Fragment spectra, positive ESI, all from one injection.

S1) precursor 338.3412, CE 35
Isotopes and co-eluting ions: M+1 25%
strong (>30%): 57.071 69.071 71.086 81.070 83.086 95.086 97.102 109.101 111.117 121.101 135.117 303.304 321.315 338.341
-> Ion formula C22H44NO+; adduct and structure open. Likely class: Fatty Acyls. Elutes at 14.9 min.
Fragment ions: 57.071 C4H9+; 69.071 C5H9+; 71.086 C5H11+; 81.070 C6H9+; 83.086 C6H11+; 95.086 C7H11+; 97.102 C7H13+; 109.101 C8H13+; 111.117 C8H15+; 121.101 C9H13+; 135.117 C10H15+; 303.304 C22H39+ (H2O + NH3 lost); 321.315 C22H41O+ (NH3 lost); 338.341 precursor

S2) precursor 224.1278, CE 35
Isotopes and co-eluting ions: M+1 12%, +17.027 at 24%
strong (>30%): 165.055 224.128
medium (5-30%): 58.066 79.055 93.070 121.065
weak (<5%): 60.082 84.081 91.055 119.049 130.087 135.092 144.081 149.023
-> Ion formula C12H18NO3+; adduct and structure open. Elutes at 14.9 min.
Structure candidates for C12H18NO3 [M]+, most likely first: tyrosine betaine, C[N+](C)(C)C(Cc1ccc(O)cc1)C(=O)O (10%); C[N+](C)(C)CC(OC(=O)O)c1ccccc1 (in silico) (5%); not listed (85%)
Fragment ions: 58.066 C3H8N+; 60.082 C3H10N+; 79.055 C6H7+; 84.081 C5H10N+; 91.055 C7H7+; 93.070 C7H9+; 119.049 C8H7O+; 121.065 C8H9O+; 130.087 C6H12NO2+ (C6H6O lost); 144.081 C10H10N+ (C2H8O3 lost); 165.055 C9H9O3+ (C3H9N lost); 224.128 precursor

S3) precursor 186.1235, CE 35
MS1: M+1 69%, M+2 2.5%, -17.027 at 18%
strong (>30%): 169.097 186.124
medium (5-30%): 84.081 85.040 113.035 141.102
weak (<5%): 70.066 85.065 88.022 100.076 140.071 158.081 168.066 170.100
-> No confident match or formula. Elutes at 14.9 min.

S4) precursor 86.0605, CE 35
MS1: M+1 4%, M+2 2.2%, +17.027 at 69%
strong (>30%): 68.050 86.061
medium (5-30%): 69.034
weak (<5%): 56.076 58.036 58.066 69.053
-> Ion formula C4H8NO+; adduct and structure open. Elutes at 14.9 min.
Structure candidates, most likely first: gamma-Aminobutyric acid, NCCCC(=O)O as [M+H-H2O]+ (14%); 2-Pyrrolidinone, OC1=NCCC1 as [M+H]+ (4%); not listed (82%)
Fragment ions: 58.066 C3H8N+ (CO lost); 68.050 C4H6N+ (H2O lost); 69.034 C4H5O+ (NH3 lost); 86.061 precursor

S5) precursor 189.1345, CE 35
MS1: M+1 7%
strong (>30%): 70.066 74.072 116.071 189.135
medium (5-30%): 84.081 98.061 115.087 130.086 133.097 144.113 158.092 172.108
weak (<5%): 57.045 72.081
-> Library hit: Targinine; C7H16N4O2; [M+H]+; CNC(=N)NCCCC(N)C(=O)O. Compound class: Organic acids and derivatives > Carboxylic acids and derivatives. Elutes at 14.9 min.
Fragment ions: 57.045 C2H5N2+; 70.066 C4H8N+; 72.081 C4H10N+; 115.087 C5H11N2O+ (C2H6N2O lost); 116.071 C5H10NO2+ (C2H7N3 lost); 133.097 C5H13N2O2+ (C2H4N2 lost); 144.113 C6H14N3O+ (CH3NO lost); 158.092 C6H12N3O2+ (CH5N lost); 172.108 C7H14N3O2+ (NH3 lost); 189.135 precursor

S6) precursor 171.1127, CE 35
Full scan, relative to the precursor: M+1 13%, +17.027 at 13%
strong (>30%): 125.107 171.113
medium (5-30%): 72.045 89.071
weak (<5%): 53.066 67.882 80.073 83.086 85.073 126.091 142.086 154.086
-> C8H15N2O2+; most likely C8H14N2O2 as [M+H]+. No structure assigned. Likely class: Carboxylic acids and derivatives. Elutes at 14.9 min.
Fragment ions: 72.045 C3H6NO+ (C5H9NO lost); 83.086 C6H11+ (C2H4N2O2 lost); 89.071 C3H9N2O+ (C5H6O lost); 125.107 C7H13N2+ (CH2O2 lost); 154.086 C8H12NO2+ (NH3 lost); 171.113 precursor

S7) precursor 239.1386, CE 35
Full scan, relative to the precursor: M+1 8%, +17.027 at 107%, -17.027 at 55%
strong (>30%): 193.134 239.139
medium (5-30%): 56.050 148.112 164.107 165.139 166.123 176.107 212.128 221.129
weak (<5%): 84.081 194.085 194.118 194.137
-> Ion formula C12H19N2O3+; adduct and structure open. Elutes at 14.9 min.
Structure candidates for C12H18N2O3 [M+H]+, most likely first: O=C(O)C1C2CNCC(C2)C2CCCC(=O)N21 (4%); 2-amino-6-(2-formyl-5-methylpyrrol-1-yl)hexanoic acid, Cc1ccc(C=O)n1CCCCC(N)C(=O)O (in silico) (4%); O=C(O)C1CC2(CN1)CC1(CCCC1)NC2=O (3%); not listed (89%)
Fragment ions: 56.050 C3H6N+; 148.112 C10H14N+ (C2H5NO3 lost); 164.107 C10H14NO+ (C2H5NO2 lost); 165.139 C10H17N2+ (C2H2O3 lost); 166.123 C10H16NO+ (C2H3NO2 lost); 176.107 C11H14NO+ (CH5NO2 lost); 193.134 C11H17N2O+ (CH2O2 lost); 194.118 C11H16NO2+ (CH3NO lost); 212.128 C11H18NO3+ (HCN lost); 221.129 C12H17N2O2+ (H2O lost); 239.139 precursor

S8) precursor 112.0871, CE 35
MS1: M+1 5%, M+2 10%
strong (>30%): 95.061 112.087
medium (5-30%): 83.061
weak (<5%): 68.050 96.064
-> [M+H]+ of C5H9N3: Histamine, NCCc1c[nH]cn1. Elutes at 14.9 min.
Structure candidates for C5H9N3 [M+H]+, most likely first: Histamine, NCCc1c[nH]cn1 (97%); not listed (3%)
Fragment ions: 83.061 C4H7N2+ (CH3N lost); 95.061 C5H7N2+ (NH3 lost); 112.087 precursor

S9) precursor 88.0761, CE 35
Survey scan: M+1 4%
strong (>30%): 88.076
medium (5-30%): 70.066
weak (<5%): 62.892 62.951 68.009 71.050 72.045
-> Ion formula C4H10NO+; adduct and structure open. Elutes at 15.0 min.
Structure candidates for C4H9NO [M+H]+, most likely first: 3-methylazetidin-2-ol, CC1CNC1O (5%); 3-aminobut-3-en-2-ol, C=C(N)C(C)O (5%); 2-(1-Aziridinyl)ethanol, OCCN1CC1 (5%); 2-aminobut-3-en-2-ol, C=CC(C)(N)O (4%); not listed (81%)
Fragment ions: 70.066 C4H8N+ (H2O lost); 71.050 C4H7O+ (NH3 lost); 72.045 C3H6NO+ (CH4 lost); 88.076 precursor

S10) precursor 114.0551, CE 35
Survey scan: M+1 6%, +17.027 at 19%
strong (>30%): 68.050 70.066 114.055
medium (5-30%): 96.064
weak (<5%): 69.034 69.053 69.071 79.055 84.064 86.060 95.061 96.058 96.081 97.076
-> C5H8NO2+; most likely C5H7NO2 as [M+H]+. No structure assigned. Likely class: Carboxylic acids and derivatives. Elutes at 15.0 min.
Structure candidates for C5H7NO2 [M+H]+, most likely first: 3,4-Dihydro-2H-pyrrole-5-carboxylic acid, O=C(O)C1=NCCC1 (43%); not listed (57%)
Fragment ions: 68.050 C4H6N+ (CH2O2 lost); 70.066 C4H8N+ (CO2 lost); 114.055 precursor

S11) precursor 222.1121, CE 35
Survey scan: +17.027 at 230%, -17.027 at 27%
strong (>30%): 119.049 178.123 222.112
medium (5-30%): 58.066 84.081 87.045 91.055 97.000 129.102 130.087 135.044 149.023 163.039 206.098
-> Ion formula C12H16NO3+; adduct and structure open. Elutes at 15.0 min.
Structure candidates for C12H16NO3 [M]+, most likely first: C[N+](C)(C)CC(=O)c1ccc(C(=O)O)cc1 (in silico) (9%); C[N+](C)(C)C(C(=O)O)C(=O)c1ccccc1 (in silico) (7%); not listed (84%)
Fragment ions: 58.066 C3H8N+; 84.081 C5H10N+; 87.045 C4H7O2+; 91.055 C7H7+; 119.049 C8H7O+; 130.087 C6H12NO2+ (C6H4O lost); 135.044 C8H7O2+ (C4H9NO lost); 149.023 C8H5O3+ (C4H11N lost); 163.039 C9H7O3+ (C3H9N lost); 178.123 C11H16NO+ (CO2 lost); 222.112 precursor

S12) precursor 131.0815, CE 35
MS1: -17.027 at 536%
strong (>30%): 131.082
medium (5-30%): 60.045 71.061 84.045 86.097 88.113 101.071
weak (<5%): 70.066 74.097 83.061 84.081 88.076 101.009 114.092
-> Ion formula C5H11N2O2+; adduct and structure open. Elutes at 15.0 min.
Fragment ions: 60.045 C2H6NO+ (C3H5NO lost); 70.066 C4H8N+ (CH3NO2 lost); 71.061 C3H7N2+ (C2H4O2 lost); 83.061 C4H7N2+ (CH4O2 lost); 84.045 C4H6NO+ (CH5NO lost); 88.076 C4H10NO+ (HNCO lost); 101.071 C4H9N2O+ (CH2O lost); 131.082 precursor

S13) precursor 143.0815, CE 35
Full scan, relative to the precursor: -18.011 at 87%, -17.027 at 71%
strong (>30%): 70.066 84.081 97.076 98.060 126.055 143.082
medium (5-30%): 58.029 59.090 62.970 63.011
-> Ion formula C6H11N2O2+; adduct and structure open. Elutes at 15.0 min.
Structure candidates, most likely first: 2-amino-6-nitrosohexanoic acid, NC(CCCCN=O)C(=O)O as [M+H-H2O]+ (24%); 2-amino-5-formamidopentanoic acid, NC(CCCNC=O)C(=O)O as [M+H-H2O]+ (3%); 4-aminoazepane-2,3-dione, NC1CCCNC(=O)C1=O as [M+H]+ (3%); not listed (70%)
Fragment ions: 58.029 C2H4NO+ (C4H7NO lost); 63.011 C4HN+•; 70.066 C4H8N+ (C2H3NO2 lost); 84.081 C5H10N+ (CHNO2 lost); 97.076 C5H9N2+ (CH2O2 lost); 98.060 C5H8NO+ (CH3NO lost); 126.055 C6H8NO2+ (NH3 lost); 143.082 precursor

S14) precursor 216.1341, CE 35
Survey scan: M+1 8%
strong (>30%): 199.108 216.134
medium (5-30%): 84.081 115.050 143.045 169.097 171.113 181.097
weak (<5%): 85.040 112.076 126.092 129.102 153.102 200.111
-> Ion formula C9H18N3O3+; adduct and structure open. Likely class: Carboxylic acids and derivatives. Elutes at 15.0 min.
Fragment ions: 84.081 C5H10N+; 85.040 C3H5N2O+; 115.050 C4H7N2O2+; 129.102 C6H13N2O+ (C3H5NO2 lost); 143.045 C5H7N2O3+ (C4H11N lost); 169.097 C8H13N2O2+ (CH5NO lost); 171.113 C8H15N2O2+ (CH3NO lost); 181.097 C9H13N2O2+ (H2O + NH3 lost); 199.108 C9H15N2O3+ (NH3 lost); 216.134 precursor

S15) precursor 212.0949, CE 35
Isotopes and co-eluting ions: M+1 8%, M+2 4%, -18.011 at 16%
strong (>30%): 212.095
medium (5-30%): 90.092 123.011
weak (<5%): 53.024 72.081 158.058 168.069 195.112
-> Ion formula C7H18NO4S+; adduct and structure open. Likely class: Organic sulfonic acids and derivatives. Elutes at 15.0 min.
Fragment ions: 72.081 C4H10N+; 90.092 C4H12NO+; 123.011 C3H7O3S+ (C4H11NO lost); 168.069 C5H14NO3S+ (C2H4O lost); 212.095 precursor

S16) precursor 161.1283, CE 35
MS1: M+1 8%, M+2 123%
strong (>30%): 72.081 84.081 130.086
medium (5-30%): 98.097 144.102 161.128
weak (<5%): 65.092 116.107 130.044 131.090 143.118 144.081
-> Level 3: C7H16N2O2 | [M+H]+ | N-Methyllysine or isomer | NC(CCCCNC)C(=O)O. Elutes at 15.0 min.
Fragment ions: 84.081 C5H10N+ (C2H7NO2 lost); 98.097 C6H12N+ (CH5NO2 lost); 116.107 C6H14NO+ (CH3NO lost); 130.086 C6H12NO2+ (CH5N lost); 143.118 C7H15N2O+ (H2O lost); 144.102 C7H14NO2+ (NH3 lost); 161.128 precursor

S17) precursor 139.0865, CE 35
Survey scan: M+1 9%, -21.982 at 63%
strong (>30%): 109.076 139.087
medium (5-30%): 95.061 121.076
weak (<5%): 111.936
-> Ion formula C7H11N2O+; adduct and structure open. Elutes at 15.0 min.
Fragment ions: 95.061 C5H7N2+ (C2H4O lost); 109.076 C6H9N2+ (CH2O lost); 121.076 C7H9N2+ (H2O lost); 139.087 precursor

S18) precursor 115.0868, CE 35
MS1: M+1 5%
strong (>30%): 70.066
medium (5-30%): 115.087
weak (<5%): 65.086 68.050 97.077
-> C5H11N2O+; most likely C5H10N2O as [M+H]+. No structure assigned. Elutes at 15.0 min.
Structure candidates, most likely first: 3-aminopiperidin-2-one, NC1CCCNC1=O as [M+H]+ (23%); Ornithine, NCCCC(N)C(=O)O as [M+H-H2O]+ (18%); prolinamide, NC(=O)C1CCCN1 as [M+H]+ (11%); not listed (48%)
Fragment ions: 70.066 C4H8N+ (CH3NO lost); 115.087 precursor

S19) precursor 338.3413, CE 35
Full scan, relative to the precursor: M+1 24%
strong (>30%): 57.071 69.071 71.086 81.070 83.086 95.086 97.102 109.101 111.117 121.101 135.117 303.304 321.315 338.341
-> Ion formula C22H44NO+; adduct and structure open. Elutes at 15.1 min.
Fragment ions: 57.071 C4H9+; 69.071 C5H9+; 71.086 C5H11+; 81.070 C6H9+; 83.086 C6H11+; 95.086 C7H11+; 97.102 C7H13+; 109.101 C8H13+; 111.117 C8H15+; 121.101 C9H13+; 135.117 C10H15+; 303.304 C22H39+ (H2O + NH3 lost); 321.315 C22H41O+ (NH3 lost); 338.341 precursor

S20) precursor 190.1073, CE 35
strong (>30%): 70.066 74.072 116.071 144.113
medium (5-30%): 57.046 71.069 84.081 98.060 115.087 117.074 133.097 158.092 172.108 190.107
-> Ion formula C8H16NO4+; adduct and structure open. Likely class: Carboxylic acids and derivatives. Elutes at 15.1 min.
Fragment ions: 70.066 C4H8N+; 84.081 C5H10N+; 98.060 C5H8NO+ (C3H8O3 lost); 116.071 C5H10NO2+ (C3H6O2 lost); 190.107 precursor

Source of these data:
Species: Bacteroides thetaiotaomicron
Instrument: Thermo Q-Exactive HF
Strain: ATCC 29148
Material: microbial cells
Treatment: 13C-labelled inulin tracer
Method: HILIC-HRMS
Time: 24 h
Run details: sample source: Bacteroides thetaiotaomicron cells
Data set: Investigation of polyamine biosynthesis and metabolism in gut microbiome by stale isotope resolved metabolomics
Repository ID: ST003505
